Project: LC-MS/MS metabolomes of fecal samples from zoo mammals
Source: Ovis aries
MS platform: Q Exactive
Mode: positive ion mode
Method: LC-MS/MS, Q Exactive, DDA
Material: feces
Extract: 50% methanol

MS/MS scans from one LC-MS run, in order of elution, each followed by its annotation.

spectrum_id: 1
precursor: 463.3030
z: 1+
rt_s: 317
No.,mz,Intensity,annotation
1,271.2053,1.000,C19H27O+
2,285.1843,0.681,C19H25O2+
3,269.1897,0.589,C19H25O+
4,303.1949,0.540,C19H27O3+
5,253.1946,0.408,C19H25+
6,267.1742,0.300,
7,287.2016,0.263,
8,445.2993,0.240,
9,85.0649,0.222,C5H9O+
10,147.1169,0.215,C11H15+
11,113.0595,0.196,C6H9O2+
12,95.0855,0.193,C7H11+
13,289.2155,0.189,C19H29O2+
14,101.0598,0.165,C5H9O2+
15,145.1011,0.159,C11H13+
16,239.1794,0.159,C18H23+
17,121.1010,0.158,C9H13+
18,251.1788,0.154,C19H23+
19,159.1171,0.144,C12H15+
20,250.1064,0.141,
21,107.0856,0.126,C8H11+
22,427.2837,0.121,C27H39O4+
23,409.2716,0.121,
24,146.0601,0.075,
25,109.1013,0.072,C8H13+
26,133.1014,0.070,C10H13+
27,123.0803,0.067,C8H11O+
28,171.1170,0.066,C13H15+
29,257.1881,0.066,
30,285.1537,0.065,
31,129.0547,0.063,C6H9O3+
32,286.1875,0.060,
33,249.1643,0.059,C19H21+
34,119.0854,0.059,C9H11+
35,93.0698,0.056,C7H9+
36,81.0700,0.056,C6H9+
Result: Composition C27H43O6+; not identified further.

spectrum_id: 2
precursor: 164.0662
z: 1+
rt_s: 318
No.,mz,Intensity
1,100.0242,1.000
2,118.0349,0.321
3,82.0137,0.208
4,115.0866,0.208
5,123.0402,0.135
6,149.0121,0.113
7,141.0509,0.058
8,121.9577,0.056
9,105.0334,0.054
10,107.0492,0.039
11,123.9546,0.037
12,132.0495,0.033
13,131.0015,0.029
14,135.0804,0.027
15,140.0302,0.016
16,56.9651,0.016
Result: Not annotated.

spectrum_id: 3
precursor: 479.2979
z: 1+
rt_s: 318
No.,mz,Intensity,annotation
1,287.2005,1.000,C19H27O2+
2,305.2106,0.947,C19H29O3+
3,191.1065,0.742,C12H15O2+
4,269.1896,0.725,C19H25O+
5,251.1786,0.204,C19H23+
6,301.1793,0.130,C19H25O3+
7,175.1118,0.128,C12H15O+
8,99.0442,0.124,C5H7O2+
9,95.0854,0.119,C7H11+
10,145.1014,0.114,C11H13+
11,461.2875,0.112,
12,113.0595,0.104,C6H9O2+
13,133.1012,0.097,C10H13+
14,107.0858,0.093,C8H11+
15,479.2919,0.060,
16,127.0390,0.059,C6H7O3+
17,147.1167,0.058,C11H15+
18,159.1168,0.056,C12H15+
19,283.1691,0.054,
20,189.1279,0.053,C13H17O+
21,407.2610,0.053,
22,319.1891,0.052,C19H27O4+
23,443.2772,0.052,
24,425.2685,0.050,C27H37O4+
25,195.1169,0.047,C15H15+
26,259.2054,0.047,C18H27O+
27,403.2455,0.047,
28,121.1010,0.046,C9H13+
29,81.0699,0.045,C6H9+
30,85.0650,0.043,C5H9O+
31,119.0855,0.042,C9H11+
32,241.1949,0.042,C18H25+
33,149.0963,0.041,C10H13O+
34,169.1014,0.038,
35,199.1480,0.037,
36,131.0848,0.035,
Result: Composition C27H43O7+; not identified further. Class: Steroids and steroid derivatives.

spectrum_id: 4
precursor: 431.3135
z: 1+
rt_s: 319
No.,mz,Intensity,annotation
1,271.2053,1.000,C19H27O+
2,253.1950,0.389,C19H25+
3,413.3056,0.275,C27H41O3+
4,215.1797,0.103,C16H23+
5,85.0647,0.083,C5H9O+
6,147.1169,0.082,C11H15+
7,113.0599,0.081,C6H9O2+
8,355.2646,0.079,
9,289.2158,0.078,C19H29O2+
10,95.0854,0.072,C7H11+
11,157.1010,0.063,C12H13+
12,121.1013,0.063,C9H13+
13,395.2954,0.059,C27H39O2+
14,145.1009,0.058,C11H13+
15,109.1014,0.057,C8H13+
16,213.1638,0.054,C16H21+
17,431.3153,0.052,C27H43O4+ precursor
18,135.1168,0.048,C10H15+
19,159.1171,0.047,C12H15+
20,231.1742,0.047,C16H23O+
21,179.1067,0.046,C11H15O2+
22,161.1327,0.045,C12H17+
23,107.0855,0.045,C8H11+
24,131.0855,0.043,C10H11+
25,187.1479,0.043,C14H19+
26,173.1323,0.038,
27,255.2104,0.037,
28,171.1167,0.037,
29,123.0805,0.036,
30,121.0649,0.036,
31,211.1472,0.036,
32,125.0960,0.034,
33,109.0649,0.033,
34,67.0544,0.033,
35,81.0699,0.032,
36,273.2212,0.032,
Result: Composition C27H43O4+; not identified further. Class: Steroids and steroid derivatives.

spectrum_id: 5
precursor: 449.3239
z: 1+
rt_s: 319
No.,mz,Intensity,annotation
1,271.2053,1.000,C19H27O+
2,289.2159,0.522,C19H29O2+
3,253.1947,0.352,
4,431.3156,0.126,C27H43O4+
5,113.0596,0.075,C6H9O2+
6,373.2740,0.065,C24H37O3+
7,85.0648,0.056,C5H9O+
8,109.1012,0.033,
9,283.2415,0.028,
10,395.2938,0.028,
11,143.1062,0.024,
12,159.1169,0.022,
13,413.3052,0.022,
14,147.1169,0.019,
15,145.1011,0.018,
16,95.0855,0.018,
17,121.1010,0.017,
18,133.1009,0.017,
19,135.1171,0.017,
20,157.1011,0.015,
21,161.1323,0.015,
22,125.0956,0.014,
23,67.0541,0.013,
24,81.0696,0.012,
25,171.1166,0.012,
26,123.0800,0.011,
27,143.0852,0.010,
Result: Composition C27H45O5+; not identified further. Class: Steroids and steroid derivatives.

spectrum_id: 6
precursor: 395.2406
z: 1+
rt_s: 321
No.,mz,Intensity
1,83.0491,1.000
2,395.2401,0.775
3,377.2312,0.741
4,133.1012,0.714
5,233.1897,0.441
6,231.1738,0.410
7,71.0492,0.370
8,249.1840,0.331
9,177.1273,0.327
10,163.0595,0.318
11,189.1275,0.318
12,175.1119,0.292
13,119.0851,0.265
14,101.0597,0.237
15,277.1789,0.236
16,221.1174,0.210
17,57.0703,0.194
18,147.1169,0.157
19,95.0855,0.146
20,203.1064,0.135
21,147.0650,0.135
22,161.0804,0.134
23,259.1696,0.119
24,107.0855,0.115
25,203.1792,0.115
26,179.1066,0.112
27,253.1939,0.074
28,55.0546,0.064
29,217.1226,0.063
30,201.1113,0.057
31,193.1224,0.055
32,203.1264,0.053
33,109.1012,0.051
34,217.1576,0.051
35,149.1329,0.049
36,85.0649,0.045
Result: No confident match or formula.

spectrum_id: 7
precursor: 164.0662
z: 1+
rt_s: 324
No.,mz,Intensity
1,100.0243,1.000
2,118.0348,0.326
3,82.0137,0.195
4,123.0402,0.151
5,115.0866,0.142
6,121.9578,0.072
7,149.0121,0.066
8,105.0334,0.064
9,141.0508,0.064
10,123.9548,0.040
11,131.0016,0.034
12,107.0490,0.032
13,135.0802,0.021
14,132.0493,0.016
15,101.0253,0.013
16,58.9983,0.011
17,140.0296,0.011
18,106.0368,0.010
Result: Unassigned.

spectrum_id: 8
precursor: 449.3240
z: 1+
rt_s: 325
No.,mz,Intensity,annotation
1,271.2053,1.000,C19H27O+
2,253.1948,0.403,
3,289.2158,0.217,C19H29O2+
4,431.3153,0.131,C27H43O4+
5,373.2732,0.072,C24H37O3+
6,113.0596,0.062,C6H9O2+
7,85.0647,0.046,C5H9O+
8,147.1168,0.041,C11H15+
9,283.2416,0.027,
10,413.3055,0.022,
11,395.2941,0.020,
12,288.2030,0.017,
13,173.1325,0.016,
14,159.1169,0.015,
15,171.1172,0.014,
16,145.1012,0.014,
17,143.1065,0.014,
18,121.1013,0.014,
19,157.1012,0.013,
20,449.3255,0.012,C27H45O5+ precursor
21,67.0544,0.012,
22,272.2101,0.011,
23,95.0491,0.011,
24,146.0600,0.011,
25,125.0959,0.011,
26,135.1165,0.010,
27,107.0854,0.010,
28,185.1317,0.010,
Result: Composition C27H45O5+; not identified further. Class: Steroids and steroid derivatives.

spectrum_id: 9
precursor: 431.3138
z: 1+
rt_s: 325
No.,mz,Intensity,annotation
1,271.2054,1.000,C19H27O+
2,253.1948,0.609,C19H25+
3,413.3048,0.192,C27H41O3+
4,113.0596,0.148,C6H9O2+
5,215.1791,0.147,C16H23+
6,395.2939,0.125,C27H39O2+
7,85.0647,0.118,C5H9O+
8,355.2619,0.098,C24H35O2+
9,289.2161,0.089,C19H29O2+
10,283.2419,0.073,C21H31+
11,147.1169,0.066,C11H15+
12,121.1012,0.066,C9H13+
13,159.1169,0.065,C12H15+
14,81.0698,0.061,C6H9+
15,109.1013,0.059,C8H13+
16,377.2827,0.056,C27H37O+
17,145.1013,0.055,C11H13+
18,171.1167,0.051,C13H15+
19,95.0855,0.050,C7H11+
20,107.0856,0.048,C8H11+
21,135.1167,0.048,C10H15+
22,173.1327,0.047,C13H17+
23,143.0853,0.042,C11H11+
24,161.1327,0.042,C12H17+
25,123.0807,0.038,
26,95.0492,0.036,
27,157.1014,0.036,
28,67.0544,0.034,
29,187.1478,0.034,
30,211.1480,0.034,
31,213.1634,0.030,
32,69.0700,0.030,
33,119.0856,0.029,
34,93.0699,0.029,
35,133.1013,0.029,
36,337.2523,0.028,
Result: Composition C27H43O4+; not identified further. Class: Steroids and steroid derivatives.

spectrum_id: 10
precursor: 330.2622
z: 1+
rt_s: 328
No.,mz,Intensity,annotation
1,212.2372,1.000,C14H30N+
2,330.2634,0.426,C18H36NO4+ precursor
3,145.0495,0.409,C6H9O4+
4,273.1114,0.113,
5,149.0599,0.088,C9H9O2+
6,137.0597,0.085,C8H9O2+
7,230.2476,0.069,C14H32NO+
8,274.1157,0.056,
9,288.2525,0.033,
10,99.0440,0.033,
11,101.0232,0.024,
12,289.2563,0.013,
13,150.0628,0.012,
14,109.1012,0.012,
15,136.0616,0.011,
16,286.0973,0.011,
17,138.0623,0.011,
18,145.1007,0.010,
Result: C18H36NO4+; most likely C18H35NO4 as [M+H]+. No structure assigned.

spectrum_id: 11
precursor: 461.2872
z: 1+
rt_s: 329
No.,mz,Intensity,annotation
1,191.1066,1.000,C12H15O2+
2,269.1895,0.318,C19H25O+
3,461.2884,0.287,C27H41O6+ precursor
4,251.1791,0.228,C19H23+
5,287.2001,0.203,C19H27O2+
6,443.2764,0.135,
7,95.0857,0.122,C7H11+
8,285.1858,0.103,C19H25O2+
9,301.1800,0.099,C19H25O3+
10,121.1011,0.097,C9H13+
11,85.0648,0.087,C5H9O+
12,145.1015,0.081,C11H13+
13,113.0598,0.079,C6H9O2+
14,107.0856,0.051,C8H11+
15,109.1014,0.050,C8H13+
16,407.2573,0.050,C27H35O3+
17,283.1693,0.042,C19H23O2+
18,105.0704,0.040,
19,135.0810,0.040,
20,149.0962,0.035,
21,81.0698,0.035,
22,99.0440,0.035,
23,159.1170,0.035,
24,157.1013,0.034,
25,161.1326,0.034,
26,147.1167,0.034,
27,171.1162,0.034,
28,239.1792,0.034,
29,131.0853,0.033,
30,425.2673,0.033,
31,297.1864,0.032,
32,305.0469,0.032,
33,123.0808,0.031,
34,67.0543,0.030,
35,183.1172,0.029,
36,133.1010,0.029,
Result: Best ion formula, uncertain: C27H41O6+.

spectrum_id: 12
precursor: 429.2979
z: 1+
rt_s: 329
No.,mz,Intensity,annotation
1,269.1895,1.000,C19H25O+
2,251.1792,0.738,C19H23+
3,85.0648,0.452,C5H9O+
4,113.0597,0.415,C6H9O2+
5,411.2888,0.363,C27H39O3+
6,287.2005,0.326,C19H27O2+
7,393.2776,0.270,C27H37O2+
8,281.2259,0.197,C21H29+
9,163.1119,0.177,C11H15O+
10,159.1167,0.152,C12H15+
11,95.0855,0.152,C7H11+
12,169.1007,0.152,C13H13+
13,297.2212,0.143,C21H29O+
14,107.0857,0.133,C8H11+
15,145.1013,0.130,C11H13+
16,171.1166,0.123,C13H15+
17,157.1008,0.122,C12H13+
18,67.0544,0.121,C5H7+
19,143.0852,0.120,C11H11+
20,109.1014,0.119,C8H13+
21,147.1171,0.112,C11H15+
22,173.1320,0.110,C13H17+
23,133.1017,0.108,C10H13+
24,123.0804,0.105,C8H11O+
25,195.1167,0.103,C15H15+
26,121.1012,0.102,C9H13+
27,69.0700,0.100,C5H9+
28,279.2101,0.099,C21H27+
29,119.0856,0.096,C9H11+
30,209.1324,0.094,C16H17+
31,271.2045,0.091,C19H27O+
32,197.1322,0.080,C15H17+
33,375.2692,0.079,C27H35O+
34,185.1323,0.073,C14H17+
35,299.2361,0.073,C21H31O+
36,183.1167,0.073,C14H15+
Result: Composition C27H41O4+; not identified further.
